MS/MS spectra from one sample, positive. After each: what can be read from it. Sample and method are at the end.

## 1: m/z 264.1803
98.0575:627
103.0401:2036 = C4H7O3+
103.0743:1108 = C5H11O2+
114.1272:956 = C7H16N+
119.0812:872
128.0705:1439 = C6H10NO2+
144.1352:530
146.0807:10000 = C6H12NO3+
147.0851:812
163.0973:768 = C7H15O4+
166.0891:534
172.1332:1547 = C9H18NO2+ (C3H8O3 lost)
218.1753:2036 = C11H24NO3+ (CH2O2 lost)
219.1847:656
246.1331:630
246.1711:3008 = C12H24NO4+ (H2O lost)
247.1152:731
264.1824:9463 = C12H26NO5+ (precursor)
Assignment: C12H26NO5+; most likely C12H25NO5 as [M+H]+. No structure assigned. RT = 133 s

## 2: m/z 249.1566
99.0423:717 = C3H8NaO2+
109.0273:676 = C6H5O2+
114.0909:1411 = C6H12NO+
116.0787:623
117.0902:925 = C6H13O2+
132.0641:575
136.0755:4998 = C8H10NO+
137.0940:623 = C7H14NaO+
154.0832:931 = C6H13NNaO2+ (C6H9N lost)
155.1031:658 = C7H16NaO2+ (C5H6N2 lost)
158.0716:664
190.0478:593
205.0182:599
209.0596:634
215.1240:925
231.0739:1256
231.1621:646
249.1567:10000 = C12H22N2NaO2+ (precursor)
Assignment: The ion is C12H22N2NaO2+. Another ion of the same compound would help confirm this. RT = 81 s

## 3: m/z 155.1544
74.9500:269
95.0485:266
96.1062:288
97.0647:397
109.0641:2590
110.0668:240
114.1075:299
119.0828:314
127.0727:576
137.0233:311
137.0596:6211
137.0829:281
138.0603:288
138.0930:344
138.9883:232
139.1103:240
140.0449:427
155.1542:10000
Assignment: No annotation. RT = 113 s

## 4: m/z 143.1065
83.0477:110
83.0851:261 = C6H11+ (C2H4O2 lost)
85.0682:236
95.0853:109
97.1008:387 = C7H13+ (CH2O2 lost)
107.0842:1238 = C8H11+ (2 H2O lost)
109.0677:149
116.1071:122
125.0579:100
125.0961:4529 = C8H13O+ (H2O lost)
126.0976:356
137.0959:93
143.1074:10000 = C8H15O2+ (precursor)
Assignment: The ion is C8H15O2+. RT = 74 s

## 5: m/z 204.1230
95.0879:282
103.0397:427 = C4H7O3+
119.0655:214
123.0794:2695 = C8H11O+ (CH7NO3 lost)
124.0794:257
141.0901:701 = C8H13O2+ (CH5NO2 lost)
143.0717:285
147.0608:155
151.0749:573 = C9H11O2+ (2 H2O + NH3 lost)
159.1010:328
163.1108:245
169.0850:1665 = C9H13O3+ (H2O + NH3 lost)
170.0892:275
171.1002:302
187.0967:10000 = C9H15O4+ (NH3 lost)
187.1543:158
188.1014:965
204.1256:694
Assignment: The ion is C9H18NO4+. RT = 148 s

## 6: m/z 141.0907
85.0657:497 = C5H9O+ (C3H4O lost)
94.0629:392
95.0481:959 = C6H7O+ (C2H6O lost)
96.0516:363
97.0644:6680 = C6H9O+ (C2H4O lost)
99.0505:329
99.0808:444 = C6H11O+ (C2H2O lost)
113.0624:344
113.1003:344
114.0921:597
115.0782:349
123.0792:1098 = C8H11O+ (H2O lost)
141.0918:10000 = C8H13O2+ (precursor)
Assignment: The ion is C8H13O2+. RT = 60 s

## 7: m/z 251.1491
77.0236:581 = C2H5O3+
77.0582:670
117.0543:10000 = C5H9O3+
117.0908:4102 = C6H13O2+
118.0563:672
118.0912:455
135.0654:1005 = C5H11O4+
157.0835:901
175.0964:1688 = C8H15O4+ (C3H8O2 lost)
176.1007:1218
193.1101:628
213.1153:499
214.1147:3596
215.1205:504
231.1224:859
232.1263:3572
233.1346:883
251.1498:5044 = C11H23O6+ (precursor)
Assignment: C11H23O6+; most likely C11H22O6 as [M+H]+. No structure assigned. RT = 162 s

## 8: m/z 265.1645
93.0734:143
103.0745:762 = C5H11O2+
117.0907:997 = C6H13O2+
118.0917:182
131.0702:10000 = C6H11O3+
132.0740:1041
135.0754:131
135.1021:608 = C6H15O3+
136.1045:189
149.0803:263
173.0580:152
175.1349:199
189.1119:692 = C9H17O4+ (C3H8O2 lost)
190.1173:152
219.1585:1183 = C11H23O4+ (CH2O2 lost)
249.1113:525
251.1932:136
265.1638:4810 = C12H25O6+ (precursor)
Assignment: C12H25O6+; most likely C12H24O6 as [M+H]+. No structure assigned. RT = 176 s.
Chance of each structure for C12H24O6 [M+H]+: CC(O)COC(C)COC(C)COC(C)C(=O)O (in silico): 0.14; 2-[2-(2-hydroxypropoxy)propoxy]propyl 2-hydroxypropanoate, CC(O)COC(C)COC(C)COC(=O)C(C)O: 0.05; CC(CO)OCC(C)OCC(C)OCC(O)C=O: 0.04; something else: 0.77

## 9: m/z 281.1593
103.0388:10000 = C4H7O3+
103.0746:832 = C5H11O2+
107.0702:1567 = C4H11O3+
117.0904:3560 = C6H13O2+
119.0701:2432 = C5H11O3+
123.0850:667
147.0652:5142 = C6H11O4+
165.0766:4758 = C6H13O5+
205.1060:1561 = C9H17O5+ (C3H8O2 lost)
223.1184:1476 = C9H19O6+ (C3H6O lost)
235.1575:565
245.1342:479
247.1160:3474 = C11H19O6+ (CH6O lost)
262.1394:446
263.1454:698
265.1339:1990
265.1766:603
281.1572:3147 = C12H25O7+ (precursor)
Assignment: C12H25O7+; most likely C12H24O7 as [M+H]+. No structure assigned. RT = 153 s

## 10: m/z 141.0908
81.0709:1009 = C6H9+ (C2H4O2 lost)
91.0344:112
95.0454:105
95.0851:939 = C7H11+ (CH2O2 lost)
97.0645:6479 = C6H9O+ (C2H4O lost)
99.0808:351 = C6H11O+ (C2H2O lost)
104.9697:323
107.0876:338
112.0749:224
113.0212:297
113.0603:587 = C6H9O2+ (C2H4 lost)
113.0934:955
123.0800:1322 = C8H11O+ (H2O lost)
125.0915:517
141.0904:10000 = C8H13O2+ (precursor)
Assignment: The ion is C8H13O2+. RT = 94 s

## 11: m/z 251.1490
99.0803:446 = C6H11O+
107.0489:488 = C7H7O+
115.0387:429 = C5H7O3+
117.0547:6738 = C5H9O3+
117.0908:10000 = C6H13O2+
118.0920:661
131.0706:703 = C6H11O3+
135.0652:4316 = C5H11O4+
135.0989:556
143.1060:729 = C8H15O2+
175.1002:1273
175.1294:547
184.0559:503
193.1051:1122
217.1450:693
233.1382:878 = C11H21O5+ (H2O lost)
235.1207:466
251.1498:7334 = C11H23O6+ (precursor)
Assignment: C11H23O6+; most likely C11H22O6 as [M+H]+. No structure assigned. RT = 159 s

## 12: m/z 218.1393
95.0836:143
99.0435:596 = C5H7O2+
125.0587:312
127.0767:230
144.0802:593
153.0874:166
155.1085:316
163.0756:157
165.0909:879 = C10H13O2+ (2 H2O + NH3 lost)
167.1073:273
181.0845:286
183.1020:10000 = C10H15O3+ (H2O + NH3 lost)
183.1595:228
184.1045:1082
185.1174:456
201.1131:2382 = C10H17O4+ (NH3 lost)
202.1150:359
218.1420:550
Assignment: C10H20NO4+; most likely C10H16O4 as [M+NH4]+. No structure assigned. RT = 117 s.
Chance of each structure for C10H16O4 [M+NH4]+: 6,9-dioxo-decanoic acid, CC(=O)CCC(=O)CCCCC(=O)O: 0.32; 2-[1-(carboxymethyl)cyclohexyl]acetic acid, O=C(O)CC1(CC(=O)O)CCCCC1: 0.05; something else: 0.63

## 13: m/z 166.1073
88.9516:370
96.0426:273
103.0754:3342 = C5H11O2+ (CH5NO2 lost)
104.0765:230
120.0822:327
121.1007:529
123.0081:374
130.9626:475
131.0711:3447 = C6H11O3+ (H2O + NH3 lost)
131.8584:125
149.0100:226
149.0815:10000 = C6H13O4+ (NH3 lost)
150.0315:238
150.0815:214
Assignment: C6H16NO4+; most likely C6H12O4 as [M+NH4]+. No structure assigned. RT = 49 s.
Chance of each structure for C6H12O4 [M+NH4]+: Pantoic acid, CC(C)(CO)C(O)C(=O)O: 0.18; something else: 0.82

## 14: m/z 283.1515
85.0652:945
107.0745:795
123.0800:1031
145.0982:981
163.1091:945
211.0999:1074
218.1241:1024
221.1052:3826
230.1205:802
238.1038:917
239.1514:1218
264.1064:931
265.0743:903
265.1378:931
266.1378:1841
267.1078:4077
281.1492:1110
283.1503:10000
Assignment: No annotation. RT = 120 s

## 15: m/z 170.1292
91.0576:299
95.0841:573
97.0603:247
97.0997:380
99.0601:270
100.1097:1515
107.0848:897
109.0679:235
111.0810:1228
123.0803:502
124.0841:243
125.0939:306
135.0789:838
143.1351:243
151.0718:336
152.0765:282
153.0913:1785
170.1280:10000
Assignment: No annotation. RT = 151 s

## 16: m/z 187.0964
79.0520:165
95.0857:1656 = C7H11+ (C2H4O4 lost)
103.0560:159
105.0681:425
123.0800:7627 = C8H11O+ (CH2O2 + H2O lost)
123.1163:163
124.0835:522
125.0969:242
133.0611:262
141.0905:2245 = C8H13O2+ (CH2O2 lost)
151.0749:1870 = C9H11O2+ (2 H2O lost)
153.0906:302
159.1014:351 = C8H15O3+ (CO lost)
169.0859:4819 = C9H13O3+ (H2O lost)
169.1623:149
170.0869:506
171.1040:583
187.0970:10000 = C9H15O4+ (precursor)
Assignment: The ion is C9H15O4+. RT = 149 s

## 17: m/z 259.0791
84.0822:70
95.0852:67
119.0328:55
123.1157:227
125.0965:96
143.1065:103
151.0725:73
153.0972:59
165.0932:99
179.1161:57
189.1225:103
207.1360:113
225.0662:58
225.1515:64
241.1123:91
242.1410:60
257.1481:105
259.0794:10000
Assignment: Unassigned. RT = 96 s

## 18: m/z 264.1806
103.0389:2491 = C4H7O3+
103.0729:283
114.1256:327
122.0802:461 = C4H12NO3+
125.0976:270
128.0705:1295 = C6H10NO2+
146.0810:10000 = C6H12NO3+
147.0844:432
166.0864:270
191.0691:534
191.0935:332
198.1473:409 = C11H20NO2+ (CH6O3 lost)
209.0844:277
218.1745:1656 = C11H24NO3+ (CH2O2 lost)
246.1681:1748 = C12H24NO4+ (H2O lost)
247.0460:250
248.1279:354
264.1804:5049 = C12H26NO5+ (precursor)
Assignment: C12H26NO5+; most likely C12H25NO5 as [M+H]+. No structure assigned. RT = 131 s

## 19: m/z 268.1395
103.0385:10000 = C4H7O3+
104.0410:1042
107.0840:419
117.0909:408 = C6H13O2+
119.0695:425 = C5H11O3+
121.0476:357
129.0574:558
147.0660:4268 = C6H11O4+
175.0977:1438 = C8H15O4+ (C2H7NO3 lost)
205.1067:1631 = C9H17O5+ (CH5NO2 lost)
209.1172:330
233.1020:7153 = C10H17O6+ (H2O + NH3 lost)
234.1083:605
249.0601:295
251.1153:6064
251.1863:497
252.1165:977
265.0625:392
Assignment: C10H22NO7+; most likely C10H18O7 as [M+NH4]+. No structure assigned. Likely class: Carboxylic acids and derivatives. RT = 127 s

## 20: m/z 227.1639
95.0870:572
99.0802:732 = C6H11O+
109.1010:4194 = C8H13+
110.1039:607
123.0794:1263 = C8H11O+
127.0751:675 = C7H11O2+
127.1112:10000 = C8H15O+
133.1028:880
135.0789:624
149.1330:1780 = C11H17+ (C2H6O3 lost)
151.1108:2097 = C10H15O+ (C3H8O2 lost)
167.1433:842 = C11H19O+ (C2H4O2 lost)
169.1243:846
181.1189:944
191.1435:2151 = C13H19O+ (2 H2O lost)
209.1538:7427 = C13H21O2+ (H2O lost)
210.1570:1610
227.1646:9272 = C13H23O3+ (precursor)
Assignment: The ion is C13H23O3+. RT = 181 s

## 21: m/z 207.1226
103.0753:2588 = C5H11O2+
104.0798:515
109.0701:263
117.0903:989 = C6H13O2+ (C3H6O3 lost)
124.0830:454
125.0873:258
131.0696:10000 = C6H11O3+ (C3H8O2 lost)
132.0705:560
133.0160:338
149.0803:593 = C6H13O4+ (C3H6O lost)
152.0779:454
161.1182:1455 = C8H17O3+ (CH2O2 lost)
162.1246:258
165.0745:319
170.0888:407
188.1007:491
189.1136:382
191.1249:305
Assignment: C9H19O5+; most likely C9H18O5 as [M+H]+. No structure assigned. RT = 138 s.
Chance of each structure for C9H18O5 [M+H]+: 2-(2-hydroxypropoxy)propyl 2-hydroxypropanoate, CC(O)COC(C)COC(=O)C(C)O: 0.16; CC(O)COCC(C)OC(=O)C(C)O (in silico): 0.03; CC(O)COC(C)COC(C)C(=O)O (in silico): 0.03; something else: 0.78

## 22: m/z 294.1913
87.0430:793 = C4H7O2+
98.0616:693
103.0394:6035 = C4H7O3+
128.0698:1423 = C6H10NO2+
133.0846:710 = C6H13O3+
146.0816:9414 = C6H12NO3+
147.0624:1443
158.0817:1700 = C7H12NO3+
180.1377:905 = C11H18NO+
191.0904:2593 = C8H15O5+
219.1242:1311 = C10H19O5+ (C3H9NO lost)
240.1646:1051
249.1321:1429 = C11H21O6+ (C2H7N lost)
258.1679:4094 = C13H24NO4+ (2 H2O lost)
259.1808:982
276.1806:10000 = C13H26NO5+ (H2O lost)
277.1826:1048
294.1928:6436 = C13H28NO6+ (precursor)
Assignment: C13H28NO6+; most likely C13H27NO6 as [M+H]+. No structure assigned. RT = 146 s

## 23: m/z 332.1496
105.0347:591
130.1569:665
149.0597:10000 = C9H9O2+
150.0633:692
151.0354:269
151.0655:555
163.1142:265
167.0726:452
175.0292:242
179.0655:280
181.0455:274
188.1072:269
193.0475:261
227.1581:249
273.0984:715
281.1364:251
315.1188:793
330.1949:330
Assignment: The ion is C18H22NO5+. RT = 117 s

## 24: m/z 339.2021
103.0382:5918 = C4H7O3+
107.0716:995
117.0538:1081 = C5H9O3+
117.0912:10000 = C6H13O2+
118.0928:1043
119.0704:2905 = C5H11O3+
131.0721:715
147.0650:3789 = C6H11O4+
165.0761:3337 = C6H13O5+
166.0783:601
175.1339:5757 = C9H19O3+
181.0479:729 = C9H9O4+
205.1063:2212 = C9H17O5+
219.1565:620
223.1178:5806 = C9H19O6+
224.1195:889
281.1601:1451 = C12H25O7+ (C3H6O lost)
339.2039:5513 = C15H31O8+ (precursor)
Assignment: C15H31O8+; most likely C15H30O8 as [M+H]+. No structure assigned. RT = 180 s

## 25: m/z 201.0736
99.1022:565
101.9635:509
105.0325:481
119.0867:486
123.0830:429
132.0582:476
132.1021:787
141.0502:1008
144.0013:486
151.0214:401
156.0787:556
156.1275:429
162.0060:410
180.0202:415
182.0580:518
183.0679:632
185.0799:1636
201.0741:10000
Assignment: Unknown. RT = 53 s

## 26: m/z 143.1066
79.0535:83
81.0685:109
85.0659:439 = C5H9O+ (C3H6O lost)
97.1005:580 = C7H13+ (CH2O2 lost)
99.0405:68
106.9617:78
107.0843:1296 = C8H11+ (2 H2O lost)
108.0888:259
114.0615:89
124.9532:93
125.0568:88
125.0961:4697 = C8H13O+ (H2O lost)
126.0994:339
133.0780:85
143.1063:10000 = C8H15O2+ (precursor)
Assignment: C8H15O2+; most likely C8H14O2 as [M+H]+. No structure assigned. RT = 88 s.
Chance of each structure for C8H14O2 [M+H]+: gamma-Octanolactone, CCCCC1CCC(=O)O1: 0.10; 3,6-Octanedione, CCC(=O)CCC(=O)CC: 0.04; 6-methylheptane-2,5-dione, CC(=O)CCC(=O)C(C)C: 0.04; 3-methylheptane-2,6-dione, CC(=O)CCC(C)C(C)=O: 0.03; 2,5-Octanedione, CCCC(=O)CCC(C)=O: 0.03; something else: 0.76

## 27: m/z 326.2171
77.0588:157
99.0802:152
117.0539:3257 = C5H9O3+
117.0911:1522 = C6H13O2+
118.0594:199
118.0941:177
135.0656:251
175.0961:1410 = C8H15O4+
175.1322:1531 = C9H19O3+
176.1001:235
193.1074:1298 = C8H17O5+
233.1375:387
251.1470:268
291.0963:183
291.1839:208
309.1906:10000 = C14H29O7+ (NH3 lost)
309.2619:182
310.1938:1321
Assignment: C14H32NO7+; most likely C14H28O7 as [M+NH4]+. No structure assigned. RT = 191 s

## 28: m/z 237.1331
101.0601:2524 = C5H9O2+
103.0385:9331 = C4H7O3+
103.0735:2488
104.0419:1044
117.0524:1071
117.0917:10000 = C6H13O2+
118.0953:765
121.0484:4900 = C4H9O4+
161.0812:1678 = C7H13O4+ (C3H8O2 lost)
161.1199:675
179.0912:2483 = C7H15O5+ (C3H6O lost)
180.1006:643
191.1296:832
203.0940:1489
215.1062:598
219.1256:1709
221.1032:913 = C9H17O6+ (CH4 lost)
237.1318:7544 = C10H21O6+ (precursor)
Assignment: C10H21O6+; most likely C10H20O6 as [M+H]+. No structure assigned. RT = 138 s

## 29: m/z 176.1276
95.0489:452 = C6H7O+ (C2H11NO2 lost)
95.0855:385
97.0657:1866 = C6H9O+ (C2H9NO2 lost)
98.0720:399
98.9731:275
99.0445:325
99.0792:1705 = C6H11O+ (C2H7NO2 lost)
111.0846:456
113.0953:576 = C7H13O+ (CH5NO2 lost)
128.0235:305
141.0910:10000 = C8H13O2+ (H2O + NH3 lost)
142.0901:503
146.9637:345
158.0906:519
159.0614:610
159.1019:5996 = C8H15O3+ (NH3 lost)
160.1053:690
176.1313:469
Assignment: C8H18NO3+; most likely C8H14O3 as [M+NH4]+. No structure assigned. RT = 98 s

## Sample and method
MS platform: maXis
Run details: run type: blank
Project: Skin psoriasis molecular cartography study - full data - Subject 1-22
Keywords: Skin, Psoriasis
Accession: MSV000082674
